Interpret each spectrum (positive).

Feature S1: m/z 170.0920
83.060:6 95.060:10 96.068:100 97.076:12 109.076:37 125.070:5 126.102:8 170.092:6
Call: C7H11N3O2, seen as [M+H]+. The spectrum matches 3-methylhistidine, Cn1cncc1CC(N)C(=O)O (MSI level 2). The spectrum does not separate it from 1-Methyl-L-histidine (Cn1cnc(CC(N)C(=O)O)c1). Observed at 41.8 min.
Annotated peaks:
m/z 83.060 C4H7N2+ (C3H5NO2 lost)
m/z 95.060 C5H7N2+ (C2H5NO2 lost)
m/z 97.076 C5H9N2+ (C2H3NO2 lost)
m/z 109.076 C6H9N2+ (CH3NO2 lost)
m/z 125.070 C6H9N2O+ (CH3NO lost)
m/z 126.102 C6H12N3+ (CO2 lost)
m/z 170.092 precursor

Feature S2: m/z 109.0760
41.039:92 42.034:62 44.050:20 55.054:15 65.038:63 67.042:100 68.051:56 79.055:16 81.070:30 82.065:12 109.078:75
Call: Unassigned. Observed at 41.9 min.

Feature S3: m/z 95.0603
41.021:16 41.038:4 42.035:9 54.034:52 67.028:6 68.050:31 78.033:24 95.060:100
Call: Ion formula C5H7N2+; adduct and structure open. May be an in-source fragment. Estimated probability 1.00. Observed at 41.9 min.
Annotated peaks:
m/z 41.038 C3H5+ (C2H2N2 lost)
m/z 42.035 C2H4N+ (C3H3N lost)
m/z 54.034 C3H4N+ (C2H3N lost)
m/z 67.028 C3H3N2+ (C2H4 lost)
m/z 68.050 C4H6N+ (HCN lost)
m/z 78.033 C5H4N+ (NH3 lost)
m/z 95.060 precursor

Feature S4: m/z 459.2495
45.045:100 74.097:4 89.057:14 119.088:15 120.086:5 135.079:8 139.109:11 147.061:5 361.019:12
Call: Unknown. Observed at 41.9 min.

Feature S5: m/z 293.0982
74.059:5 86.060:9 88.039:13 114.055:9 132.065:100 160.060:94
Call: [M+H]+ of EDTA (C10H16N2O8); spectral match. O=C(O)CN(CCN(CC(=O)O)CC(=O)O)CC(=O)O. Observed at 41.9 min.
Annotated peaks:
m/z 74.059 C3H8NO+
m/z 86.060 C4H8NO+
m/z 88.039 C3H6NO2+
m/z 114.055 C5H8NO2+ (C5H9NO6 lost)
m/z 132.065 C5H10NO3+ (C5H7NO5 lost)
m/z 160.060 C6H10NO4+ from *CCN(CC(=O)O)CC(=O)O

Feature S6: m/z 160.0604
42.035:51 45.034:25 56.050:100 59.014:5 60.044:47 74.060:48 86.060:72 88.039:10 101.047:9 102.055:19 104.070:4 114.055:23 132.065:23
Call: Ion formula C6H10NO4+; adduct and structure open. Class: Carboxylic acids and derivatives. Estimated probability 0.99. Observed at 42.0 min.
Annotated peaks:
m/z 42.035 C2H4N+ (C4H6O4 lost)
m/z 45.034 C2H5O+ (C4H5NO3 lost)
m/z 56.050 C3H6N+ (C3H4O4 lost)
m/z 59.014 C2H3O2+ (C4H7NO2 lost)
m/z 60.044 C2H6NO+ (C4H4O3 lost)
m/z 74.060 C3H8NO+ (C3H2O3 lost)
m/z 86.060 C4H8NO+ (C2H2O3 lost)
m/z 88.039 C3H6NO2+ (C3H4O2 lost)
m/z 102.055 C4H8NO2+ (C2H2O2 lost)
m/z 104.070 C4H10NO2+ (C2O2 lost)
m/z 114.055 C5H8NO2+ (CH2O2 lost)
m/z 132.065 C5H10NO3+ (CO lost)

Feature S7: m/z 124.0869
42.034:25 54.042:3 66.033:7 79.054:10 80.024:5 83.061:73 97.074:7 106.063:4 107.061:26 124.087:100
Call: Ion formula C6H10N3+; adduct and structure open. Estimated probability 1.00. Observed at 42.2 min.
Annotated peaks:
m/z 42.034 C2H4N+ (C4H6N2 lost)
m/z 66.033 C4H4N+ (C2H6N2 lost)
m/z 80.024 C3H2N3+ (C3H8 lost)
m/z 83.061 C4H7N2+ (C2H3N lost)
m/z 107.061 C6H7N2+ (NH3 lost)
m/z 124.087 precursor

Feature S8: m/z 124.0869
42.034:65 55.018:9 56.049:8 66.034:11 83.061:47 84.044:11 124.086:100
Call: Ion formula C6H10N3+; adduct and structure open. Estimated probability 0.98. Observed at 42.2 min.
Annotated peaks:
m/z 42.034 C2H4N+ (C4H6N2 lost)
m/z 56.049 C3H6N+ (C3H4N2 lost)
m/z 66.034 C4H4N+ (C2H6N2 lost)
m/z 83.061 C4H7N2+ (C2H3N lost)
m/z 124.086 precursor

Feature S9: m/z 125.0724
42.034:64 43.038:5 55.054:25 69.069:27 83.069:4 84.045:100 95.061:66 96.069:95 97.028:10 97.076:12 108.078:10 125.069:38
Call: Ion formula C6H9N2O+; adduct and structure open. Estimated probability 0.90. Observed at 42.3 min.
Annotated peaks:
m/z 42.034 C2H4N+ (C4H5NO lost)
m/z 55.054 C4H7+ (C2H2N2O lost)
m/z 69.069 C5H9+ (CN2O lost)
m/z 84.045 C4H6NO+ (C2H3N lost)
m/z 95.061 C5H7N2+ (CH2O lost)
m/z 97.076 C5H9N2+ (CO lost)

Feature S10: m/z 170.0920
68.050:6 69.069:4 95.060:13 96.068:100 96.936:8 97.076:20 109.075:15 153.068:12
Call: [M+H]+ of 3-methylhistidine (C7H11N3O2); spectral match. NC(Cc1cncn1C)C(=O)O. Observed at 42.3 min.
Annotated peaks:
m/z 68.050 C4H6N+ (C3H6N2O2 lost)
m/z 95.060 C5H7N2+ from *Cc1cncn1C
m/z 97.076 C5H9N2+ from *Cc1cncn1C

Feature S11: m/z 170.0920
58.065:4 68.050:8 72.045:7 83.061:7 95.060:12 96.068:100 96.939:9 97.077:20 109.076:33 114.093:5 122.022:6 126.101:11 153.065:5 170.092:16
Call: C7H11N3O2, seen as [M+H]+. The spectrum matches 3-methylhistidine, Cn1cncc1CC(N)C(=O)O (MSI level 2). No standard was run, so an isomer is possible. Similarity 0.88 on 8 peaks. Observed at 42.4 min.
Annotated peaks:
m/z 68.050 C4H6N+ (C3H6N2O2 lost)
m/z 83.061 C4H7N2+ from *c1cncn1C
m/z 95.060 C5H7N2+ from *Cc1cncn1C
m/z 97.077 C5H9N2+ from *Cc1cncn1C
m/z 109.076 C6H9N2+ (CH3NO2 lost)
m/z 126.101 C6H12N3+ (CO2 lost)
m/z 153.065 C7H9N2O2+ (NH3 lost)
m/z 170.092 precursor

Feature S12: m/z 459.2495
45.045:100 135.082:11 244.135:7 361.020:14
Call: Unknown. Observed at 42.4 min.

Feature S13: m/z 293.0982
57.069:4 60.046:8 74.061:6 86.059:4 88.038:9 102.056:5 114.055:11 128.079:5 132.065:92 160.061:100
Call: Putatively EDTA (C10H16N2O8, [M+H]+): O=C(O)CN(CCN(CC(=O)O)CC(=O)O)CC(=O)O Stereochemistry is not determined. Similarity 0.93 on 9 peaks. Observed at 42.5 min.
Annotated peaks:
m/z 74.061 C3H8NO+
m/z 86.059 C4H8NO+
m/z 88.038 C3H6NO2+
m/z 102.056 C4H8NO2+ (C6H9NO6 lost)
m/z 114.055 C5H8NO2+ (C5H9NO6 lost)
m/z 132.065 C5H10NO3+ (C5H7NO5 lost)
m/z 160.061 C6H10NO4+ from *CCN(CC(=O)O)CC(=O)O

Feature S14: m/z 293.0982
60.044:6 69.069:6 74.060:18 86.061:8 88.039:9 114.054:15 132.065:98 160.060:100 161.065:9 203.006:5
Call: [M+H]+ of EDTA (C10H16N2O8); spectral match. O=C(O)CN(CCN(CC(=O)O)CC(=O)O)CC(=O)O. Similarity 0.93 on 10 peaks. Observed at 42.6 min.
Annotated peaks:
m/z 60.044 C2H6NO+
m/z 74.060 C3H8NO+
m/z 86.061 C4H8NO+
m/z 88.039 C3H6NO2+
m/z 114.054 C5H8NO2+ (C5H9NO6 lost)
m/z 132.065 C5H10NO3+ (C5H7NO5 lost)
m/z 160.060 C6H10NO4+ from *CCN(CC(=O)O)CC(=O)O

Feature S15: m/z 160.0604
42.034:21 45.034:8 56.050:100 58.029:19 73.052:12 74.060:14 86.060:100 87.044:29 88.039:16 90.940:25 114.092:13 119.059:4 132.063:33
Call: Ion C6H10NO4+, likely [M+H]+ of C6H9NO4; structure open. Estimated probability 0.91. Observed at 42.6 min.
Structure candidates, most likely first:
2-(2-oxomorpholin-4-yl)acetic acid, O=C(O)CN1CCOC(=O)C1 as [M+H]+ (0.16)
N-(2-hydroxyethyl)iminodiacetic acid, O=C(O)CN(CCO)CC(=O)O as [M+H-H2O]+ (0.16)
4-(2-hydroxyethyl)morpholine-2,5-dione, O=C1CN(CCO)C(=O)CO1 as [M+H]+ (0.07)
none of these (0.61)
Annotated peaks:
m/z 42.034 C2H4N+ (C4H6O4 lost)
m/z 45.034 C2H5O+ (C4H5NO3 lost)
m/z 56.050 C3H6N+ (C3H4O4 lost)
m/z 58.029 C2H4NO+ (C4H6O3 lost)
m/z 74.060 C3H8NO+ (C3H2O3 lost)
m/z 86.060 C4H8NO+ (C2H2O3 lost)
m/z 87.044 C4H7O2+ (C2H3NO2 lost)
m/z 88.039 C3H6NO2+ (C3H4O2 lost)

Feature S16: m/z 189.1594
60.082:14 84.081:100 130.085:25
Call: [M+H]+ of Nepsilon,nepsilon,nepsilon-trimethyllysine (C9H20N2O2); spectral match. C[N+](C)(C)CCCCC(N)C(=O)[O-]. Observed at 42.6 min.
Annotated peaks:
m/z 84.081 C5H10N+ (C4H11NO2 lost)

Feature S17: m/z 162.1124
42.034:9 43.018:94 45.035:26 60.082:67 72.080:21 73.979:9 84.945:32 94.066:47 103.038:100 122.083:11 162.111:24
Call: Ion formula C7H16NO3+; adduct and structure open. Estimated probability 1.00. Observed at 42.7 min.
Structure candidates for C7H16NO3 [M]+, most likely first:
2-acetylperoxyethyl(trimethyl)azanium, CC(=O)OOCC[N+](C)(C)C (0.19)
Carnitine, C[N+](C)(C)CC(O)CC(=O)O (0.13)
CC(=O)OC(O)C[N+](C)(C)C (in silico) (0.12)
2-(2-hydroxyacetyl)oxyethyl-trimethylazanium, C[N+](C)(C)CCOC(=O)CO (0.08)
2-carboxyoxypropyl(trimethyl)azanium, CC(C[N+](C)(C)C)OC(=O)O (0.04)
none of these (0.44)
Annotated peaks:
m/z 42.034 C2H4N+ (C5H12O3 lost)
m/z 43.018 C2H3O+ (C5H13NO2 lost)
m/z 60.082 C3H10N+ (C4H6O3 lost)
m/z 72.080 C4H10N+ (C3H6O3 lost)
m/z 103.038 C4H7O3+ (C3H9N lost)
m/z 162.111 precursor

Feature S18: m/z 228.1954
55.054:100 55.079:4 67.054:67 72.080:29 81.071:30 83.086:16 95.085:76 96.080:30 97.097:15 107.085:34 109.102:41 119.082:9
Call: Ion formula C13H26NO2+; adduct and structure open. Estimated probability 1.00. Observed at 42.7 min.
Annotated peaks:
m/z 55.054 C4H7+ (C9H19NO2 lost)
m/z 67.054 C5H7+ (C8H19NO2 lost)
m/z 72.080 C4H10N+ (C9H16O2 lost)
m/z 83.086 C6H11+ (C7H15NO2 lost)
m/z 95.085 C7H11+ (C6H15NO2 lost)
m/z 96.080 C6H10N+ (C7H16O2 lost)
m/z 107.085 C8H11+ (C5H15NO2 lost)

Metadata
Sample origin: Homo sapiens
Mass spectrometer: 6545 Q-TOF LC/MS
Dose: 8 uL injection
Title: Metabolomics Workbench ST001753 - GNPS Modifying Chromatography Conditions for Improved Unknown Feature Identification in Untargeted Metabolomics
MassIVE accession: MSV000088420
